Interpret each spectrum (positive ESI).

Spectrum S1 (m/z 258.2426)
m/z 81.070, 25 = C6H9+ loss of C9H23NO2; 83.086, 56 = C6H11+ loss of C9H21NO2; 85.101, 7 = C6H13+ loss of C9H19NO2; 86.060, 10 = C4H8NO+ loss of C11H24O; 93.070, 15 = C7H9+ loss of C8H23NO2; 95.086, 26 = C7H11+ loss of C8H21NO2; 97.065, 17 = C6H9O+ loss of C9H23NO; 97.101, 40 = C7H13+ loss of C8H19NO2; 100.076, 17 = C5H10NO+ loss of C10H22O; 107.086, 20 = C8H11+ loss of C7H21NO2; 109.101, 21 = C8H13+ loss of C7H19NO2; 111.080, 17 = C7H11O+ loss of C8H21NO; 111.117, 21 = C8H15+ loss of C7H17NO2; 114.091, 17 = C6H12NO+ loss of C9H20O; 121.101, 25 = C9H13+ loss of C6H19NO2; 123.117, 19 = C9H15+ loss of C6H17NO2; 125.096, 12 = C8H13O+ loss of C7H19NO; 125.133, 7 = C9H17+ loss of C6H15NO2; 128.107, 11 = C7H14NO+ loss of C8H18O; 135.117, 36 = C10H15+ loss of C5H17NO2; 139.112, 9 = C9H15O+ loss of C6H17NO; 149.133, 27; 163.148, 8 = C12H19+ loss of C3H13NO2; 205.195, 52 = C15H25+ loss of 2 H2O + NH3; 223.206, 48 = C15H27O+ loss of H2O + NH3; 230.248, 8 = C14H32NO+ loss of CO; 240.232, 100 = C15H30NO+ loss of H2O; 258.243, 18 = C15H32NO2+ (precursor)
Interpretation: The ion is C15H32NO2+. Elutes at 715 s.

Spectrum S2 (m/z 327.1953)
m/z 119.086, 5 = C9H11+; 197.096, 5 = C14H13O+ loss of C7H14O2; 207.117, 4; 213.127, 10 = C15H17O+ loss of C6H10O2; 224.120, 6; 225.128, 56 = C16H17O+ loss of C5H10O2; 253.122, 4; 267.174, 100 = C19H23O+ loss of C2H4O2; 295.169, 10 = C20H23O2+ loss of CH4O; 327.195, 5 = C21H27O3+ (precursor)
Interpretation: The ion is C21H27O3+. Likely class: Prenol lipids. Elutes at 717 s.

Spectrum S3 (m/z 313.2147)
m/z 81.071, 5; 95.086, 7 = C7H11+; 109.101, 3; 155.086, 8 = C12H11+ loss of C9H18O2; 159.117, 10 = C12H15+ loss of C9H14O2; 169.101, 3; 173.133, 6 = C13H17+ loss of C8H12O2; 183.117, 4; 197.133, 6 = C15H17+ loss of C6H12O2; 211.148, 17 = C16H19+ loss of C5H10O2; 253.195, 100 = C19H25+ loss of C2H4O2; 281.189, 4; 295.204, 5 = C21H27O+ loss of H2O; 313.214, 29 = C21H29O2+ (precursor)
Interpretation: The ion is C21H29O2+. Elutes at 719 s.

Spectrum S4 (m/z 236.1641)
m/z 77.013, 3; 87.044, 3 = C4H7O2+ loss of C10H15N; 93.070, 4 = C7H9+ loss of C7H13NO2; 120.081, 6 = C8H10N+ loss of C6H12O2; 148.076, 4 = C9H10NO+ loss of C5H12O; 159.210, 3; 162.092, 15 = C10H12NO+ loss of C4H10O; 163.099, 25 = C10H13NO+•; 166.086, 14 = C9H12NO2+ loss of C5H10; 168.101, 3 = C9H14NO2+ loss of C5H8; 176.143, 42 = C12H18N+ loss of C2H4O2; 178.123, 4 = C11H16NO+ loss of C3H6O; 190.159, 5 = C13H20N+ loss of CH2O2; 191.167, 27 = C13H21N+•; 198.988, 3; 218.118, 4; 218.199, 4; 219.161, 6 = C14H21NO+•; 224.245, 4; 236.165, 100 = C14H22NO2+ (precursor)
Interpretation: C14H22NO2+; most likely C14H21NO2 as [M+H]+. No structure assigned. Elutes at 720 s.

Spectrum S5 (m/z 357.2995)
m/z 79.054, 12 = C6H7+; 81.070, 75 = C6H9+; 83.086, 39 = C6H11+; 85.101, 21 = C6H13+; 93.070, 19 = C7H9+; 95.086, 84 = C7H11+; 97.101, 32 = C7H13+; 99.080, 13 = C6H11O+; 107.085, 27 = C8H11+; 109.101, 51 = C8H13+; 113.096, 20 = C7H13O+; 121.101, 43 = C9H13+; 123.117, 28 = C9H15+; 125.096, 76 = C8H13O+; 135.117, 27 = C10H15+; 137.132, 12 = C10H17+; 149.132, 36 = C11H17+; 163.148, 17 = C12H19+ loss of C9H22O4; 177.164, 15 = C13H21+ loss of C8H20O4; 247.242, 31 = C18H31+ loss of C3H10O4; 257.117, 40; 265.252, 100 = C18H33O+ loss of C3H8O3; 283.264, 16 = C18H35O2+ loss of C3H6O2; 316.084, 24; 321.184, 16; 321.256, 37; 339.194, 19; 339.233, 31
Interpretation: C21H41O4+; most likely C21H40O4 as [M+H]+. No structure assigned. Elutes at 721 s.

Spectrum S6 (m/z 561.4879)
m/z 81.070, 26 = C6H9+; 83.086, 7 = C6H11+; 93.070, 4 = C7H9+; 95.086, 29 = C7H11+; 97.101, 6 = C7H13+; 107.086, 4 = C8H11+; 109.101, 17 = C8H13+; 119.086, 3 = C9H11+; 121.101, 6 = C9H13+; 123.117, 10 = C9H15+; 133.101, 3 = C10H13+; 135.117, 4 = C10H15+; 137.132, 7 = C10H17+; 145.101, 3 = C11H13+; 147.117, 3 = C11H15+; 149.133, 3 = C11H17+; 151.148, 5 = C11H19+; 173.133, 3 = C13H17+; 293.247, 5 = C19H33O2+; 307.262, 6 = C20H35O2+; 321.278, 5 = C21H37O2+; 377.342, 4 = C25H45O2+ loss of C11H20O2; 391.357, 6 = C26H47O2+ loss of C10H18O2; 405.373, 5 = C27H49O2+ loss of C9H16O2; 477.394, 4 = C30H53O4+ loss of C6H12; 525.466, 3 = C36H61O2+ loss of 2 H2O; 543.477, 12 = C36H63O3+ loss of H2O; 561.488, 100 = C36H65O4+ (precursor)
Interpretation: The ion is C36H65O4+. Likely class: Fatty Acyls. Elutes at 721 s.

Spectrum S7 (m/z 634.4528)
m/z 85.101, 21 = C6H13+ (piece *CCCCCC); 87.044, 17 = C4H7O2+; 89.060, 100 = C4H9O2+ (piece *CCOCCO); 121.065, 20 = C8H9O+; 131.070, 7 = C6H11O3+; 133.086, 70 = C6H13O3+ (piece *CCOCCOCCO); 135.080, 3 = C9H11O+; 147.080, 12 = C10H11O+; 149.096, 6 = C10H13O+; 163.112, 3 = C11H15O+; 165.091, 14 = C10H13O2+; 175.096, 4 = C8H15O4+; 177.112, 20 = C8H17O4+ (piece *CCOCCOCCOCCO); 191.107, 4 = C12H15O2+; 209.117, 5 = C12H17O3+; 221.138, 3 = C10H21O5+ (piece *CCOCCOCCOCCOCCO); 247.206, 26 = C17H27O+ (piece *CCOc1ccc(CCCCCCCCC)cc1); 273.221, 4 = C19H29O+; 291.231, 35 = C19H31O2+ (piece *CCOCCOc1ccc(CCCCCCCCC)cc1); 335.258, 7 = C21H35O3+ (piece *CCOCCOCCOc1ccc(CCCCCCCCC)cc1); 447.347, 4; 491.285, 4 = C24H43O10+ (piece *c1ccc(OCCOCCOCCOCCOCCOCCOCCOCCOCCO)cc1); 617.426, 11 = C33H61O10+ loss of NH3; 634.452, 5 = C33H64NO10+ (precursor)
Interpretation: Level 2: Nonoxynol-9 | C33H60O10 | [M+NH4]+ | CCCCCCCCCc1ccc(OCCOCCOCCOCCOCCOCCOCCOCCOCCO)cc1. Elutes at 723 s.

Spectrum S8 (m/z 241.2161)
m/z 79.054, 17 = C6H7+ loss of C9H22O2; 81.070, 64 = C6H9+ loss of C9H20O2; 83.049, 8 = C5H7O+ loss of C10H22O; 83.086, 100 = C6H11+ loss of C9H18O2; 85.101, 31 = C6H13+ loss of C9H16O2; 93.070, 48 = C7H9+ loss of C8H20O2; 95.086, 62 = C7H11+ loss of C8H18O2; 97.065, 46 = C6H9O+ loss of C9H20O; 97.101, 71 = C7H13+ loss of C8H16O2; 101.060, 7; 107.086, 52 = C8H11+ loss of C7H18O2; 109.101, 52 = C8H13+ loss of C7H16O2; 111.080, 30 = C7H11O+ loss of C8H18O; 111.117, 25 = C8H15+ loss of C7H14O2; 115.075, 11 = C6H11O2+ loss of C9H18; 121.101, 66 = C9H13+ loss of C6H16O2; 123.117, 35 = C9H15+ loss of C6H14O2; 125.096, 31 = C8H13O+ loss of C7H16O; 129.091, 10 = C7H13O2+ loss of C8H16; 135.117, 81; 137.132, 8 = C10H17+ loss of C5H12O2; 139.112, 36 = C9H15O+ loss of C6H14O; 149.133, 76; 153.127, 27 = C10H17O+ loss of C5H12O; 163.148, 25 = C12H19+ loss of C3H10O2; 167.143, 19 = C11H19O+ loss of C4H10O; 205.195, 98 = C15H25+ loss of 2 H2O; 223.206, 41 = C15H27O+ loss of H2O
Interpretation: Level 3: related to the [M+H]+ ion of Lactobacillic acid, CCCCCCC1CC1CCCCCCCCCC(=O)O, with -C4H8 (-56.0626 Da). Likely C15H28O2, observed as [M+H]+. Elutes at 723 s.

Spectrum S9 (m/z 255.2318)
m/z 79.054, 20 = C6H7+ loss of C10H24O2; 81.070, 75 = C6H9+ loss of C10H22O2; 83.086, 100 = C6H11+ loss of C10H20O2; 85.101, 39 = C6H13+ loss of C10H18O2; 93.070, 45 = C7H9+ loss of C9H22O2; 95.086, 76 = C7H11+ loss of C9H20O2; 97.065, 42 = C6H9O+ loss of C10H22O; 97.101, 82 = C7H13+ loss of C9H18O2; 107.086, 57 = C8H11+ loss of C8H20O2; 109.101, 50 = C8H13+ loss of C8H18O2; 111.080, 33 = C7H11O+ loss of C9H20O; 111.117, 23 = C8H15+ loss of C8H16O2; 121.101, 72 = C9H13+ loss of C7H18O2; 123.117, 25 = C9H15+ loss of C7H16O2; 125.096, 34 = C8H13O+ loss of C8H18O; 135.117, 86 = C10H15+ loss of C6H16O2; 137.133, 16 = C10H17+ loss of C6H14O2; 139.112, 31 = C9H15O+ loss of C7H16O; 149.133, 73; 153.127, 30 = C10H17O+ loss of C6H14O; 157.101, 14; 163.148, 47; 167.143, 18 = C11H19O+ loss of C5H12O; 177.164, 16 = C13H21+ loss of C3H10O2; 199.112, 26; 214.217, 33; 219.211, 92 = C16H27+ loss of 2 H2O; 237.221, 41 = C16H29O+ loss of H2O
Interpretation: The ion is C16H31O2+. Likely class: Fatty Acyls. Elutes at 724 s.

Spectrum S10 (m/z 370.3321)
m/z 81.070, 59 = C6H9+; 83.086, 29 = C6H11+; 93.070, 16 = C7H9+; 95.086, 73 = C7H11+; 97.101, 24 = C7H13+; 107.086, 16 = C8H11+; 109.101, 51 = C8H13+; 119.086, 18 = C9H11+; 121.101, 23 = C9H13+; 123.117, 31 = C9H15+; 133.101, 12 = C10H13+; 135.117, 18 = C10H15+; 137.133, 12 = C10H17+; 147.117, 11 = C11H15+; 149.133, 11 = C11H17+; 163.148, 11 = C12H19+; 175.148, 20 = C13H19+ loss of C9H25NO3; 193.159, 13 = C13H21O+ loss of C9H23NO2; 226.181, 21 = C13H24NO2+ loss of C9H20O; 227.128, 9; 228.196, 30 = C13H26NO2+ loss of C9H18O; 242.211, 13 = C14H28NO2+ loss of C8H16O; 243.196, 35 = C14H27O3+ loss of C8H17N; 299.273, 11 = C22H35+ loss of H9NO3; 317.283, 27 = C22H37O+ loss of 2 H2O + NH3; 329.209, 11; 335.294, 100 = C22H39O2+ loss of H2O + NH3; 352.322, 40 = C22H42NO2+ loss of H2O
Interpretation: C22H44NO3+; most likely C22H43NO3 as [M+H]+. No structure assigned. Elutes at 724 s.

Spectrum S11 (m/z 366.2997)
m/z 81.070, 8 = C6H9+; 83.086, 3; 89.060, 5; 93.070, 3; 95.086, 8 = C7H11+; 99.080, 7 = C6H11O+; 107.086, 4 = C8H11+; 109.101, 5 = C8H13+; 121.101, 5 = C9H13+; 195.123, 4; 226.181, 4 = C13H24NO2+ loss of C9H16O; 331.263, 13 = C22H35O2+ loss of H2O + NH3; 348.290, 72 = C22H38NO2+ loss of H2O; 349.274, 100 = C22H37O3+ loss of NH3
Interpretation: The ion is C22H40NO3+. Elutes at 725 s.

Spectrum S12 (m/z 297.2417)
m/z 79.054, 10 = C6H7+; 81.070, 79 = C6H9+; 83.086, 10 = C6H11+; 85.101, 9 = C6H13+; 93.070, 16 = C7H9+; 95.086, 100 = C7H11+; 97.101, 12 = C7H13+; 107.086, 14 = C8H11+ loss of C10H22O3; 109.101, 73 = C8H13+ loss of C10H20O3; 113.096, 9 = C7H13O+ loss of C11H20O2; 121.101, 22 = C9H13+ loss of C9H20O3; 123.117, 26 = C9H15+ loss of C9H18O3; 125.096, 27 = C8H13O+ loss of C10H20O2; 133.101, 8 = C10H13+ loss of C8H20O3; 135.117, 16 = C10H15+ loss of C8H18O3; 137.132, 12 = C10H17+ loss of C8H16O3; 147.117, 7 = C11H15+ loss of C7H18O3; 149.133, 9 = C11H17+ loss of C7H16O3; 161.133, 6 = C12H17+ loss of C6H16O3; 163.148, 7 = C12H19+ loss of C6H14O3; 173.133, 7; 181.122, 6 = C11H17O2+ loss of C7H16O; 195.138, 7 = C12H19O2+ loss of C6H14O; 243.211, 7 = C18H27+ loss of 3 H2O; 251.237, 12 = C17H31O+ loss of CH2O2; 261.221, 11 = C18H29O+ loss of 2 H2O; 279.231, 83 = C18H31O2+ loss of H2O; 280.127, 8
Interpretation: The ion is C18H33O3+. Elutes at 730 s.

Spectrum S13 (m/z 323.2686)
m/z 79.054, 5 = C6H7+; 81.070, 14 = C6H9+; 83.086, 28 = C6H11+; 85.101, 4 = C6H13+; 89.060, 3; 93.070, 8 = C7H9+; 95.086, 17 = C7H11+; 97.065, 4 = C6H9O+; 97.101, 22 = C7H13+; 98.060, 15 = C5H8NO+; 107.085, 9 = C8H11+; 109.101, 15 = C8H13+; 111.081, 3 = C7H11O+; 111.117, 9 = C8H15+; 115.087, 63 = C5H11N2O+; 121.101, 14 = C9H13+; 123.117, 6 = C9H15+; 135.117, 11 = C10H15+ loss of C9H20N2O2; 137.133, 3; 149.133, 4 = C11H17+ loss of C8H18N2O2; 191.180, 5 = C14H23+ loss of C5H12N2O2; 208.206, 15 = C14H26N+ loss of C5H9NO2; 209.190, 37 = C14H25O+ loss of C5H10N2O; 277.264, 42 = C18H33N2+ loss of CH2O2; 281.258, 22 = C17H33N2O+ loss of C2H2O; 305.189, 6; 305.258, 81 = C19H33N2O+ loss of H2O; 323.269, 100 = C19H35N2O2+ (precursor)
Interpretation: Formula only (level 4): C19H34N2O2, [M+H]+. Elutes at 732 s.

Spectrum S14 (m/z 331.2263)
m/z 81.070, 10 = C6H9+; 93.070, 6 = C7H9+; 95.086, 14 = C7H11+; 97.101, 5; 107.085, 8 = C8H11+; 109.101, 15 = C8H13+; 119.086, 6 = C9H11+; 121.101, 5 = C9H13+; 123.117, 8 = C9H15+; 145.101, 4 = C11H13+ loss of C10H18O3; 147.117, 4 = C11H15+ loss of C10H16O3; 149.096, 7 = C10H13O+ loss of C11H18O2; 161.096, 5 = C11H13O+ loss of C10H18O2; 161.132, 11 = C12H17+ loss of C9H14O3; 163.112, 12 = C11H15O+ loss of C10H16O2; 189.127, 24 = C13H17O+ loss of C8H14O2; 197.132, 8 = C15H17+ loss of C6H14O3; 201.128, 4 = C14H17O+ loss of C7H14O2; 215.143, 19 = C15H19O+ loss of C6H12O2; 229.159, 5 = C16H21O+ loss of C5H10O2; 243.211, 6 = C18H27+ loss of C3H4O3; 253.195, 28 = C19H25+ loss of C2H6O3; 271.205, 68 = C19H27O+ loss of C2H4O2; 286.134, 8; 299.202, 5 = C20H27O2+ loss of CH4O; 313.217, 12 = C21H29O2+ loss of H2O; 313.294, 8; 331.227, 100 = C21H31O3+ (precursor)
Interpretation: Level 3: related to the [M+H-H2O]+ ion of 7-hydroxy-1,4a-dimethyl-9-oxo-7-propan-2-yl-2,3,4,4b,5,6,10,10a-octahydrophenanthrene-1-carboxylic acid, CC(C)C1(O)C=C2C(=O)CC3C(C)(C(=O)O)CCCC3(C)C2CC1, with +CH2 (+14.0157 Da). That gives C21H31O3+. The link is tentative. Elutes at 732 s.

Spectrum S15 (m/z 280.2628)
m/z 81.070, 92 = C6H9+ loss of C12H25NO; 83.086, 53 = C6H11+ loss of C12H23NO; 91.054, 16 = C7H7+ loss of C11H27NO; 93.070, 26 = C7H9+ loss of C11H25NO; 95.086, 100 = C7H11+ loss of C11H23NO; 97.101, 38 = C7H13+ loss of C11H21NO; 100.076, 16 = C5H10NO+ loss of C13H24; 105.070, 19 = C8H9+ loss of C10H25NO; 107.086, 27 = C8H11+ loss of C10H23NO; 109.101, 73 = C8H13+ loss of C10H21NO; 111.080, 13 = C7H11O+ loss of C11H23N; 114.091, 19 = C6H12NO+ loss of C12H22; 119.086, 25 = C9H11+ loss of C9H23NO; 121.101, 31 = C9H13+ loss of C9H21NO; 123.117, 34 = C9H15+ loss of C9H19NO; 133.101, 38 = C10H13+ loss of C8H21NO; 135.117, 24 = C10H15+ loss of C8H19NO; 137.132, 18 = C10H17+ loss of C8H17NO; 147.117, 30 = C11H15+ loss of C7H19NO; 149.132, 21 = C11H17+ loss of C7H17NO; 161.133, 24; 163.148, 17 = C12H19+ loss of C6H15NO; 165.164, 16 = C12H21+ loss of C6H13NO; 175.148, 18; 179.180, 13 = C13H23+ loss of C5H11NO; 245.226, 71 = C18H29+ loss of H2O + NH3; 263.237, 65 = C18H31O+ loss of NH3; 280.263, 47 = C18H34NO+ (precursor)
Interpretation: The ion is C18H34NO+. Elutes at 739 s.

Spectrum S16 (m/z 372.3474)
m/z 81.070, 58 = C6H9+; 83.086, 84 = C6H11+; 85.101, 16 = C6H13+; 93.070, 12 = C7H9+; 95.086, 64 = C7H11+; 97.101, 100 = C7H13+; 107.086, 14 = C8H11+; 109.101, 36 = C8H13+; 111.117, 52 = C8H15+; 119.086, 11 = C9H11+; 121.101, 22 = C9H13+; 123.117, 24 = C9H15+; 125.133, 18 = C9H17+; 133.101, 18 = C10H13+; 135.117, 19 = C10H15+; 137.132, 12 = C10H17+; 147.117, 15 = C11H15+; 149.133, 15 = C11H17+; 161.133, 16 = C12H17+; 175.148, 14 = C13H19+ loss of C9H27NO3; 189.164, 10 = C14H21+ loss of C8H25NO3; 193.159, 10 = C13H21O+ loss of C9H25NO2; 301.288, 24 = C22H37+ loss of H9NO3; 319.299, 46 = C22H39O+ loss of 2 H2O + NH3; 336.326, 14 = C22H42NO+ loss of 2 H2O; 337.309, 14 = C22H41O2+ loss of H2O + NH3; 354.337, 33 = C22H44NO2+ loss of H2O; 355.321, 26 = C22H43O3+ loss of NH3
Interpretation: The ion is C22H46NO3+. Elutes at 742 s.

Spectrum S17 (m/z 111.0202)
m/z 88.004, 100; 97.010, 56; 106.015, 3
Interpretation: Unassigned. Elutes at 743 s.

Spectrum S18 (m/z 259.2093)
m/z 77.006, 6 = C2H5OS+ loss of C13H26; 81.070, 4 = C6H9+ loss of C9H22OS; 83.086, 11 = C6H11+ loss of C9H20OS; 85.101, 3 = C6H13+ loss of C9H18OS; 87.026, 6 = C4H7S+ loss of C11H24O; 91.021, 3 = C3H7OS+ loss of C12H24; 95.086, 5 = C7H11+ loss of C8H20OS; 97.101, 10 = C7H13+ loss of C8H18OS; 101.042, 4 = C5H9S+ loss of C10H22O; 105.037, 2 = C4H9OS+ loss of C11H22; 109.101, 3 = C8H13+ loss of C7H18OS; 111.117, 4 = C8H15+ loss of C7H16OS; 115.058, 1 = C6H11S+ loss of C9H20O; 119.052, 3 = C5H11OS+ loss of C10H20; 123.117, 1 = C9H15+ loss of C6H16OS; 125.132, 1 = C9H17+ loss of C6H14OS; 129.073, 1 = C7H13S+ loss of C8H18O; 133.069, 1 = C6H13OS+ loss of C9H18; 137.133, 1 = C10H17+ loss of C5H14OS; 140.908, 1; 143.089, 2 = C8H15S+ loss of C7H16O; 147.084, 1 = C7H15OS+ loss of C8H16; 157.104, 1 = C9H17S+ loss of C6H14O; 161.099, 2 = C8H17OS+ loss of C7H14; 175.115, 3 = C9H19OS+ loss of C6H12; 175.148, 1; 241.197, 1 = C15H29S+ loss of H2O; 259.209, 100 = C15H31OS+ (precursor)
Interpretation: C15H31OS+; most likely C15H30OS as [M+H]+. No structure assigned. Elutes at 746 s.

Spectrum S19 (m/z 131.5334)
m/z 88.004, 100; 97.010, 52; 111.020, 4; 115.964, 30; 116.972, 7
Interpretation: No confident match or formula. Elutes at 748 s.

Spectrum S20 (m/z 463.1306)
m/z 91.057, 17 = C4H11S+; 149.045, 6; 167.055, 19; 223.064, 57; 225.043, 55; 227.022, 12; 268.978, 3; 281.050, 8; 283.030, 10; 285.009, 15; 297.082, 5; 299.061, 100; 355.070, 16; 359.028, 5 = C17H9F2N2O3S+ loss of C6H13F
Interpretation: The ion is C23H22F3N2O3S+. Elutes at 751 s.

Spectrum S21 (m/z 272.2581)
m/z 81.070, 31 = C6H9+ loss of C10H25NO2; 83.086, 63 = C6H11+ loss of C10H23NO2; 85.101, 8 = C6H13+ loss of C10H21NO2; 86.060, 8; 93.070, 12 = C7H9+ loss of C9H25NO2; 95.086, 26 = C7H11+ loss of C9H23NO2; 97.065, 16 = C6H9O+ loss of C10H25NO; 97.101, 51 = C7H13+ loss of C9H21NO2; 100.076, 18 = C5H10NO+ loss of C11H24O; 107.086, 15 = C8H11+ loss of C8H23NO2; 109.101, 19 = C8H13+ loss of C8H21NO2; 111.080, 17 = C7H11O+ loss of C9H23NO; 111.117, 18 = C8H15+ loss of C8H19NO2; 114.091, 17 = C6H12NO+ loss of C10H22O; 121.101, 25 = C9H13+ loss of C7H21NO2; 123.117, 14 = C9H15+ loss of C7H19NO2; 125.096, 11 = C8H13O+ loss of C8H21NO; 125.132, 6 = C9H17+ loss of C7H17NO2; 128.107, 10 = C7H14NO+ loss of C9H20O; 135.117, 31 = C10H15+ loss of C6H19NO2; 137.132, 9 = C10H17+ loss of C6H17NO2; 139.112, 8 = C9H15O+ loss of C7H19NO; 149.133, 22 = C11H17+ loss of C5H17NO2; 163.148, 14; 219.211, 47 = C16H27+ loss of 2 H2O + NH3; 237.221, 46 = C16H29O+ loss of H2O + NH3; 254.248, 100 = C16H32NO+ loss of H2O; 272.258, 10 = C16H34NO2+ (precursor)
Interpretation: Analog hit: 16-hydroxypalmitic acid | O=C(O)CCCCCCCCCCCCCCCO | [M+H]+ | delta -0.9840 | +HN -O. Formula C16H33NO2, [M+H]+. Most simply O replaced by NH (such as acid to amide), position undetermined. The link is tentative. Elutes at 752 s.

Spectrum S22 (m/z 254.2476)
m/z 81.070, 17 = C6H9+ loss of C10H23NO; 83.086, 44 = C6H11+ loss of C10H21NO; 85.101, 6 = C6H13+ loss of C10H19NO; 86.060, 6 = C4H8NO+ loss of C12H24; 93.070, 8 = C7H9+ loss of C9H23NO; 95.086, 20 = C7H11+ loss of C9H21NO; 97.065, 9 = C6H9O+ loss of C10H23N; 97.101, 36 = C7H13+ loss of C9H19NO; 100.076, 13 = C5H10NO+ loss of C11H22; 107.086, 11 = C8H11+ loss of C8H21NO; 109.101, 13 = C8H13+ loss of C8H19NO; 111.081, 12 = C7H11O+ loss of C9H21N; 111.117, 13 = C8H15+ loss of C8H17NO; 114.091, 16 = C6H12NO+ loss of C10H20; 121.101, 15 = C9H13+ loss of C7H19NO; 123.117, 9 = C9H15+ loss of C7H17NO; 125.096, 8 = C8H13O+ loss of C8H19N; 125.132, 5 = C9H17+ loss of C7H15NO; 128.107, 8 = C7H14NO+ loss of C9H18; 135.117, 21 = C10H15+ loss of C6H17NO; 137.133, 5 = C10H17+ loss of C6H15NO; 142.122, 5 = C8H16NO+ loss of C8H16; 149.133, 15; 163.148, 9; 212.237, 8 = C14H30N+ loss of C2H2O; 219.211, 35 = C16H27+ loss of H2O + NH3; 237.221, 25 = C16H29O+ loss of NH3; 254.248, 100 = C16H32NO+ (precursor)
Interpretation: The ion is C16H32NO+. Likely class: Fatty Acyls. Elutes at 752 s.
